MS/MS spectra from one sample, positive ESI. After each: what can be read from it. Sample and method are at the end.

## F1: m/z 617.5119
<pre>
305.2428(7) (C18H34NaO2+)
313.2713(15) (C19H37O3+)
335.2534(11) (C19H36NaO3+)
339.2869(17) (C21H39O3+)
361.2685(18) (C21H38NaO3+)
617.5073(999) (C37H70NaO5+ precursor)
</pre>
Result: Ion formula probably C37H70NaO5+. Observed at 12.6 min. CE 27.

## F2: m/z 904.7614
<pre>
81.0694(261) (C6H9+)
95.0850(278) (C7H11+)
99.0800(147) (C6H11O+)
109.1006(245) (C8H13+)
121.1004(172) (C9H13+)
135.1160(196) (C10H15+)
151.1107(192) (C10H15O+)
161.1315(154) (C12H17+)
179.1418(182) (C12H19O+)
259.2036(155) (C18H27O+)
277.2141(690) (C18H29O2+)
279.2302(227) (C18H31O2+)
313.2713(280) (C19H37O3+)
489.3541(355) (C30H49O5+)
573.4834(243) (C37H65O4+)
575.4993(999) (C37H67O4+)
589.4784(827) (C37H65O5+)
591.4944(495) (C37H67O5+)
613.4783(859)
631.4888(232) (C39H67O6+)
745.5926(240) (C46H81O7+)
836.6079(143)
</pre>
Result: Ion formula probably C55H102NO8+. Observed at 12.7 min. CE 27.

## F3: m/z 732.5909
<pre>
85.1007(33)
86.0960(27)
124.9991(14)
184.0721(999) (C5H15NO4P+)
185.0755(131)
340.2904(11)
591.5669(165) (C39H75O3+)
</pre>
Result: Ion formula C41H83NO7P+; adduct and structure open. Observed at 12.7 min. CE 27.

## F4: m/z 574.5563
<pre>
206.1889(796) (C14H24N+)
220.2044(34)
224.1991(10)
234.2199(999) (C16H28N+)
252.2301(13)
340.3551(15)
368.3860(16)
556.5412(107) (C38H70NO+ loss of H2O)
</pre>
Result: Ion formula C38H72NO2+; adduct and structure open. Observed at 12.6 min. CE 27.

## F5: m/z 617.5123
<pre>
305.2426(7) (C18H34NaO2+)
313.2713(16) (C19H37O3+)
335.2525(10) (C19H36NaO3+)
339.2871(16) (C21H39O3+)
361.2684(17) (C21H38NaO3+)
617.5074(999) (C37H70NaO5+ precursor)
</pre>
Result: Ion formula probably C37H70NaO5+. Observed at 12.7 min. CE 27.

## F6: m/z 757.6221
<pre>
81.0695(17)
83.0851(10)
86.0960(25)
95.0851(23)
109.1006(14)
121.1005(11)
124.9991(15)
184.0721(999) (C5H15NO4P+)
322.3447(16)
323.3481(15)
335.3286(13)
336.3320(17)
337.2715(250) (C21H37O3+)
338.2748(235)
420.3210(70) (C22H47NO4P+)
421.3244(73)
616.5709(17)
</pre>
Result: Ion C43H86N2O6P+, likely [M+H]+ of C43H85N2O6P; structure open. Class: Sphingolipids. Observed at 12.6 min. CE 27.

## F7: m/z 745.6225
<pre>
86.0960(24)
124.9991(13)
184.0721(999) (C5H15NO4P+)
604.5294(16)
</pre>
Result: Ion C42H86N2O6P+, likely [M+H]+ of C42H85N2O6P; structure open. Observed at 12.6 min. CE 27.

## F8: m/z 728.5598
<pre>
81.0695(46) (C6H9+)
83.0850(20)
93.0694(17)
95.0850(66) (C7H11+)
97.1007(28)
107.0849(15)
109.1005(37)
111.1160(13)
119.0846(13)
121.1004(29)
123.1159(22)
135.1159(28)
149.1315(18)
263.2345(25)
294.3133(70) (C20H40N+)
306.2770(14)
307.2969(59) (C21H39O+)
313.2712(13)
337.2711(999) (C21H37O3+)
339.2870(17)
392.2894(297) (C20H43NO4P+)
587.5338(33)
</pre>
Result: Ion formula C41H79NO7P+; adduct and structure open. Class: Glycerophospholipids. Observed at 12.7 min. CE 27.

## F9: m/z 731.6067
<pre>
86.0960(25)
124.9991(13)
184.0721(999) (C5H15NO4P+)
339.2870(21)
340.2905(20)
590.5536(13)
</pre>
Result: Fragments are those of a sphingomyelin. Mass fits SM 36:1;O2, C41H83N2O6P, as [M+H]+. Observed at 12.6 min. CE 27.

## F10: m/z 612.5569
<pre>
81.0695(35)
83.0851(39)
95.0850(68) (C7H11+)
97.1007(37)
109.1006(51) (C8H13+)
121.1004(24)
123.1161(27)
135.1160(29)
228.2307(26)
238.2513(44) (C16H32N+)
239.2352(48) (C16H31O+)
247.2403(25)
256.2617(64) (C16H34NO+)
257.2455(23)
265.2507(54) (C18H33O+)
311.2922(36)
313.2713(999) (C19H37O3+)
339.2868(933) (C21H39O3+)
356.3494(31)
576.5671(44)
577.5151(766) (C37H69O4+ loss of H2O + NH3)
594.5779(599)
</pre>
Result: Head-group and chain ions give diacylglycerol: DG 16:0_18:1, C37H70O5, [M+NH4]+. Chain lengths come from the fragments; sn-positions and double-bond positions are open. Observed at 12.7 min. CE 27.

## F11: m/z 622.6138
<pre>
88.0752(9)
311.2921(201) (C20H39O2+)
337.2717(7)
338.3392(254) (C22H44NO+)
339.2869(8)
340.2900(9)
356.3495(9)
604.5344(7)
622.6089(999) (C40H80NO3+ precursor)
</pre>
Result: Ion formula C40H80NO3+; adduct and structure open. Class: Fatty Acyls. Observed at 12.7 min. CE 27.

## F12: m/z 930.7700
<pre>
81.0695(456) (C6H9+)
93.0694(185) (C7H9+)
95.0850(537) (C7H11+)
107.0849(175) (C8H11+)
109.1006(373) (C8H13+)
121.1004(231) (C9H13+)
123.1161(220) (C9H15+)
135.1160(297) (C10H15+)
147.1159(212) (C11H15+)
149.1315(201) (C11H17+)
163.1470(179) (C12H19+)
243.2089(211) (C18H27+)
261.2195(374) (C18H29O+)
277.2142(208) (C18H29O2+)
279.2301(530) (C18H31O2+)
280.2334(199)
337.2713(292) (C21H37O3+)
599.4989(724) (C39H67O4+)
615.4933(999) (C39H67O5+)
616.4978(437)
617.5038(683)
633.4988(171)
</pre>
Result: Ion formula probably C57H104NO8+. Observed at 12.5 min. CE 27.

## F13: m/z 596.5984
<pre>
208.2045(18) (C14H26N+)
209.2080(17)
236.2355(8) (C16H30N+)
237.2390(10)
283.2611(47) (C18H35O2+)
311.2922(132) (C20H39O2+)
312.3237(177) (C20H42NO+)
330.3342(7)
340.3549(68) (C22H46NO+)
578.5773(6)
596.5936(999) (C38H78NO3+ precursor)
</pre>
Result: Ion formula C38H78NO3+; adduct and structure open. Class: Fatty Acyls. Observed at 12.7 min. CE 27.

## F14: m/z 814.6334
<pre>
86.0960(30)
124.9991(16)
184.0721(999) (C5H15NO4P+)
814.6260(22) (C46H89NO8P+ precursor)
</pre>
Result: Ion C46H89NO8P+, likely [M+H]+ of C46H88NO8P; structure open. Class: Glycerophospholipids. Observed at 12.6 min. CE 27.

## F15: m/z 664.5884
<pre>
81.0695(108) (C6H9+)
95.0850(120) (C7H11+)
97.1007(60) (C7H13+)
109.1006(85) (C8H13+)
123.1161(78) (C9H15+)
135.1160(57) (C10H15+)
149.1314(59) (C11H17+)
263.2349(88) (C18H31O+)
293.2817(61) (C20H37O+)
335.2556(142) (C21H35O3+)
337.2712(992) (C21H37O3+)
339.2869(192) (C21H39O3+)
365.3022(138) (C23H41O3+)
367.3179(999) (C23H43O3+)
369.3336(181) (C23H45O3+)
440.2037(74)
495.2623(226)
496.2658(602)
551.3248(128)
552.3280(502)
608.3900(200)
629.5460(820) (C41H73O4+ loss of H2O + NH3)
</pre>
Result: diacylglycerol; DG 18:2_20:1; C41H74O5; [M+NH4]+. Chain lengths come from the fragments; sn-positions and double-bond positions are open. Observed at 12.7 min. CE 27.

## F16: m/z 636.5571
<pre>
81.0695(59) (C6H9+)
83.0851(30)
95.0851(79) (C7H11+)
97.1007(41) (C7H13+)
107.0849(22)
109.1006(63) (C8H13+)
111.1162(17)
121.1005(45) (C9H13+)
123.1160(37)
135.1160(45) (C10H15+)
137.1315(19)
149.1314(33)
163.1470(25)
245.2246(44) (C18H29+)
247.2401(23)
262.2512(27)
263.2350(63) (C18H31O+)
265.2508(47) (C18H33O+)
337.2712(853) (C21H37O3+)
339.2868(999) (C21H39O3+)
601.5149(567) (C39H69O4+ loss of H2O + NH3)
619.5254(21)
</pre>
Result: Lipid: DG 18:1_18:2 (C39H70O5, [M+NH4]+). Observed at 12.6 min. CE 27.

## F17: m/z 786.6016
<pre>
86.0960(28)
124.9991(15)
184.0720(999) (C5H15NO4P+)
786.5950(21) (C44H85NO8P+ precursor)
</pre>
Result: Ion formula C44H85NO8P+; adduct and structure open. Class: Glycerophospholipids. Observed at 12.6 min. CE 27.

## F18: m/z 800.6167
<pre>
86.0960(29)
124.9990(16)
184.0721(999) (C5H15NO4P+)
659.5929(77) (C43H79O4+)
800.6133(17) (C45H87NO8P+ precursor)
</pre>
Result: Ion formula C45H87NO8P+; adduct and structure open. Class: Glycerophospholipids. Observed at 12.7 min. CE 27.

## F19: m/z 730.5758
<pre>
81.0695(34)
83.0850(26)
85.1007(71) (C6H13+)
95.0850(51) (C7H11+)
97.1007(36)
109.1006(30)
111.1162(20)
121.1004(37)
135.1160(47) (C10H15+)
149.1314(26)
184.0720(331) (C5H15NO4P+)
185.0754(33)
265.2509(30)
294.3134(56) (C20H40N+)
306.2768(18)
307.2970(55) (C21H39O+)
311.2557(38)
337.2715(27)
338.2745(36)
339.2868(999) (C21H39O3+)
392.2894(274) (C20H43NO4P+)
589.5514(353) (C39H73O3+)
</pre>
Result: Ion formula C41H81NO7P+; adduct and structure open. Class: Glycerophospholipids. Observed at 12.7 min. CE 27.

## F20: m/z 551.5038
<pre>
81.0694(95) (C6H9+)
83.0850(82) (C6H11+)
85.1007(87) (C6H13+)
95.0850(196) (C7H11+)
97.1006(85) (C7H13+)
109.1005(119) (C8H13+)
111.1162(34) (C8H15+)
123.1161(76) (C9H15+)
125.1314(13) (C9H17+)
135.1156(10) (C10H15+)
137.1315(33) (C10H17+)
149.1309(10) (C11H17+)
151.1467(17) (C11H19+)
209.2079(11)
211.2039(11) (C14H27O+)
219.2086(12) (C16H27+)
221.2244(16) (C16H29+)
239.2351(141) (C16H31O+)
245.2237(10)
312.3246(15)
313.3274(13)
551.4995(999) (C35H67O4+ precursor)
</pre>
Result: Ion formula C35H67O4+; adduct and structure open. Class: Glycerolipids. Observed at 12.6 min. CE 27.

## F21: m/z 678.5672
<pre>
81.0695(76) (C6H9+)
83.0851(30)
95.0851(97) (C7H11+)
97.1006(34)
107.0849(29)
109.1005(81) (C8H13+)
117.0539(36)
121.1005(63) (C9H13+)
123.1160(50) (C9H15+)
135.1160(58) (C10H15+)
137.1318(28)
149.1315(40)
163.1470(35)
245.2245(53) (C18H29+)
261.2191(47) (C18H29O+)
263.2350(112) (C18H31O+)
265.2509(72) (C18H33O+)
377.2660(109) (C23H37O4+)
379.2815(999) (C23H39O4+)
381.2972(654) (C23H41O4+)
383.3127(94) (C23H43O4+)
601.5150(327) (C39H69O4+ loss of C2H7NO2)
</pre>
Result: Ion formula probably C41H76NO6+. Observed at 12.6 min. CE 27.

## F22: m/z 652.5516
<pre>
81.0695(54) (C6H9+)
83.0851(26)
93.0694(16)
95.0850(82) (C7H11+)
97.1007(23)
109.1005(57) (C8H13+)
117.0539(16)
121.1004(27)
123.1160(54) (C9H15+)
133.1003(21)
135.1159(22)
137.1317(27)
149.1315(23)
161.1315(21)
163.1471(17)
175.1471(18)
239.2351(55) (C16H31O+)
245.2246(56) (C18H29+)
263.2350(108) (C18H31O+)
355.2816(665) (C21H39O4+)
379.2814(999) (C23H39O4+)
575.4994(290) (C37H67O4+ loss of C2H7NO2)
</pre>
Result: Ion formula probably C39H74NO6+. Observed at 12.6 min. CE 27.

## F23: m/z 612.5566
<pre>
81.0695(34)
83.0851(35)
95.0851(60) (C7H11+)
97.1007(34)
109.1006(43) (C8H13+)
111.1163(16)
121.1005(23)
123.1161(24)
135.1161(27)
238.2515(23)
239.2354(44) (C16H31O+)
247.2404(23)
256.2618(36)
257.2459(21)
265.2509(57) (C18H33O+)
311.2925(22)
313.2716(999) (C19H37O3+)
339.2871(944) (C21H39O3+)
356.3500(16)
576.5674(16)
577.5156(770) (C37H69O4+ loss of H2O + NH3)
594.5784(228)
</pre>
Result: Fragments are those of a diacylglycerol. Mass fits DG 16:0_18:1, C37H70O5, as [M+NH4]+. Chain lengths come from the fragments; sn-positions and double-bond positions are open. Observed at 12.6 min. CE 27.

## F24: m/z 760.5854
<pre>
86.0960(25)
124.9991(13)
184.0722(999) (C5H15NO4P+)
185.0753(21)
619.5930(32)
760.5800(20) (C42H83NO8P+ precursor)
</pre>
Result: PC 34:1, C42H82NO8P, [M+H]+; phosphatidylcholine by its class-specific fragments. Observed at 12.6 min. CE 27.

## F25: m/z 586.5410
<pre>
81.0695(24)
83.0851(26)
85.1007(21)
95.0850(55) (C7H11+)
97.1006(23)
109.1006(35)
111.1162(10)
123.1160(23)
137.1317(16)
239.2352(85) (C16H31O+)
257.2462(18)
285.2405(45) (C17H33O3+)
313.2713(960) (C19H37O3+)
341.3027(42) (C21H41O3+)
551.4995(999) (C35H67O4+ loss of H2O + NH3)
</pre>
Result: Fragments are those of a diacylglycerol. Mass fits DG 16:0_16:0, C35H68O5, as [M+NH4]+. Observed at 12.6 min. CE 27.

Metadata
Source: Helicoverpa armigera
Mass spectrometer: Thermo Fusion Tribrid Orbitrap
Treatment: artificial diet (control)
Medium: artificial diet
Method: positive mode
Material: whole larvae
Time: early response (0.5-6 h)
Run details: sample source: Early
Data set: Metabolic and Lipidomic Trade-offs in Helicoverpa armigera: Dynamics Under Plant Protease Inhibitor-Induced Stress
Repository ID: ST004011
